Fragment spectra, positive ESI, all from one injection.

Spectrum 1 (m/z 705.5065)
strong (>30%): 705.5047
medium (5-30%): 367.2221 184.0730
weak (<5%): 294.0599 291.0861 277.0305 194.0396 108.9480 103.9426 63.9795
No annotation. tR 450 s.

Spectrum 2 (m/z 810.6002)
strong (>30%): 184.0731 [C5H15NO4P+]
medium (5-30%): 792.5889 [C46H83NO7P+ (H2O lost)] 124.9999 [C2H6O4P+] 86.0969 [C5H12N+]
weak (<5%): 810.5941 [C46H85NO8P+ (precursor)] 60.0815
phosphatidylcholine; PC 38:4; C46H84NO8P; [M+H]+. Sum composition; the individual chains are not resolved. tR 452 s.

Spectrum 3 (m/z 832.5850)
strong (>30%): 184.0732 [C5H15NO4P+]
medium (5-30%): 832.5820 [C48H83NO8P+ (precursor)] 649.5104 125.0003 [C2H6O4P+] 86.0969 [C5H12N+]
weak (<5%): 60.0814
PC 40:7, C48H82NO8P, [M+H]+; phosphatidylcholine by its class-specific fragments. Only the total of carbons and double bonds is known. tR 462 s.

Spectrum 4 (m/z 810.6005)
strong (>30%): 184.0732 [C5H15NO4P+]
medium (5-30%): 792.5892 [C46H83NO7P+ (H2O lost)] 124.9999 [C2H6O4P+] 86.0969 [C5H12N+]
weak (<5%): 810.5977 [C46H85NO8P+ (precursor)] 185.0768 104.1074 60.0816
Level 3: PC 38:4 | C46H84NO8P | [M+H]+. tR 464 s.

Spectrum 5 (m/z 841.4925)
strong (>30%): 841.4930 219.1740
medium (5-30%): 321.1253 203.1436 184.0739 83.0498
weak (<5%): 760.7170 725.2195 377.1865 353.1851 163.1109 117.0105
Unknown. tR 467 s.

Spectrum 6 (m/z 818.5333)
strong (>30%): 184.0732 [C5H15NO4P+]
medium (5-30%): 818.5405 [C46H77NO9P+ (precursor)] 124.9997 [C2H6O4P+] 86.0969 [C5H12N+]
weak (<5%): 597.5584 132.0549
[M+H]+ of PC 38:8;O, C46H76NO9P. (p = 0.94). tR 470 s.

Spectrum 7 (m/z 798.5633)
strong (>30%): 184.0732 [C5H15NO4P+]
medium (5-30%): 798.5627 [C44H81NO9P+ (precursor)] 124.9999 [C2H6O4P+] 86.0969 [C5H12N+]
weak (<5%): 60.0815
[M+H]+ of PC 36:4;O, C44H80NO9P. (p = 0.97). tR 483 s.

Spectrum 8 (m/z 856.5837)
strong (>30%): 184.0733 [C5H15NO4P+]
medium (5-30%): 856.5845 [C50H83NO8P+ (precursor)] 124.9999 [C2H6O4P+] 86.0969 [C5H12N+]
weak (<5%): 60.0814
phosphatidylcholine; PC 42:9; C50H82NO8P; [M+H]+. tR 488 s.

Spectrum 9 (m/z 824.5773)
strong (>30%): 184.0732 [C5H15NO4P+]
medium (5-30%): 824.5786 [C46H83NO9P+ (precursor)] 124.9996 [C2H6O4P+] 86.0969 [C5H12N+]
weak (<5%): 60.0816
[M+H]+ of PC 38:5;O, C46H82NO9P. (p = 0.94). tR 491 s.

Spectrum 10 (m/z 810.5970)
strong (>30%): 184.0732 [C5H15NO4P+]
medium (5-30%): 810.5968 [C46H85NO8P+ (precursor)] 792.5788 124.9999 [C2H6O4P+] 86.0970 [C5H12N+]
weak (<5%): 60.0815
Level 3: PC 38:4 | C46H84NO8P | [M+H]+. Sum composition; the individual chains are not resolved. tR 493 s.

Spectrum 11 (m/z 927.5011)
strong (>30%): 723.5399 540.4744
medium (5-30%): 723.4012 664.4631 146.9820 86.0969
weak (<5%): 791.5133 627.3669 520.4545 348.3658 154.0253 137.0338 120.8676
Not annotated. tR 493 s.

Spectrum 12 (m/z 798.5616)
strong (>30%): 184.0733 [C5H15NO4P+]
medium (5-30%): 798.5576 [C44H81NO9P+ (precursor)] 207.2419 124.9999 [C2H6O4P+] 86.0969 [C5H12N+]
weak (<5%): 60.0815
[M+H]+ of PC 36:4;O, C44H80NO9P. (p = 0.96). tR 496 s.

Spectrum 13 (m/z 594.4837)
strong (>30%): 594.4852 [C32H69NO6P+ (precursor)] 104.1073 [C5H14NO+]
medium (5-30%): 184.0737 [C5H15NO4P+] 125.0000 [C2H6O4P+] 86.0969 [C5H12N+] 60.0817 [C3H10N+]
Composition C32H69NO6P+; not identified further. Class: Glycerophospholipids. (p = 1.00). tR 496 s.

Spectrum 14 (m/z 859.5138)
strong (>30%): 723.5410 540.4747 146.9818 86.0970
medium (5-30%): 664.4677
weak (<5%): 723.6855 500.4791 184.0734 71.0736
No annotation. tR 501 s.

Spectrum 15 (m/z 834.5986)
strong (>30%): 184.0732 [C5H15NO4P+]
medium (5-30%): 834.5909 816.5874 125.0001 [C2H6O4P+] 86.0970 [C5H12N+]
Lipid: PC 40:6 (C48H84NO8P, [M+H]+). tR 506 s.

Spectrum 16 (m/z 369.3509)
strong (>30%): 369.3510 [C27H45+ (precursor)]
medium (5-30%): 175.1483 [C13H19+] 161.1328 [C12H17+] 149.1322 [C11H17+] 147.1168 [C11H15+] 135.1165 [C10H15+] 121.1014 [C9H13+] 109.1015 [C8H13+] 107.0855 [C8H11+] 105.0698 [C8H9+] 95.0860 [C7H11+] 83.0860 [C6H11+] 81.0705 [C6H9+] 69.0704 [C5H9+]
Composition C27H45+; not identified further. Class: Steroids and steroid derivatives. May be an in-source fragment. (p = 1.00). tR 514 s.

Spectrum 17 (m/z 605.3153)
strong (>30%): 605.3132 [C33H51O6P2+ (precursor)] 335.1768 279.1136 [C8H25O6P2+] 223.0514 57.0706
medium (5-30%): 297.1243 271.2048 241.0609 222.8863 215.1427 213.1624 165.0312 159.0806 [C11H11O+] 147.1165
[M+H]+ of Bis (2,4-di-tert-butylphenyl) pentaerythritol diphosphite (C33H50O6P2); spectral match. CC(C)(C)c1ccc(OP2OCC3(CO2)COP(Oc2ccc(C(C)(C)C)cc2C(C)(C)C)OC3)c(C(C)(C)C)c1. tR 514 s.

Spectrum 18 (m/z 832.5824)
strong (>30%): 184.0732 [C5H15NO4P+]
medium (5-30%): 832.5815 [C48H83NO8P+ (precursor)] 124.9997 [C2H6O4P+] 86.0969 [C5H12N+]
weak (<5%): 60.0815
[M+H]+ of PC 40:7, C48H82NO8P (rule-based lipid annotation). tR 527 s.

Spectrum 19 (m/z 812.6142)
strong (>30%): 184.0732 [C5H15NO4P+]
medium (5-30%): 794.6056 [C46H85NO7P+ (H2O lost)] 124.9998 [C2H6O4P+] 86.0970 [C5H12N+]
weak (<5%): 60.0815
phosphatidylcholine; PC 38:3; C46H86NO8P; [M+H]+. tR 530 s.

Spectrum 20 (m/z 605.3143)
strong (>30%): 605.3156 [C33H51O6P2+ (precursor)] 335.1768 279.1141 271.2054 [C19H27O+] 223.0514 57.0706 [C4H9+ (piece *C(C)(C)C)]
medium (5-30%): 297.1255 243.1742 [C17H23O+] 241.0625 215.1427 [C15H19O+] 213.1628 159.0802 [C11H11O+] 147.1165 [C11H15+] 147.0208 [C5H8O3P+]
C33H50O6P2, seen as [M+H]+. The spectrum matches Bis (2,4-di-tert-butylphenyl) pentaerythritol diphosphite, CC(C)(C)c1ccc(OP2OCC3(CO2)COP(Oc2ccc(C(C)(C)C)cc2C(C)(C)C)OC3)c(C(C)(C)C)c1 (MSI level 2). tR 538 s.

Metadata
Organism: Homo sapiens
Mass spectrometer: Q-Exactive HF
Sample: treatment: after mindfulness training; time: after training
Study: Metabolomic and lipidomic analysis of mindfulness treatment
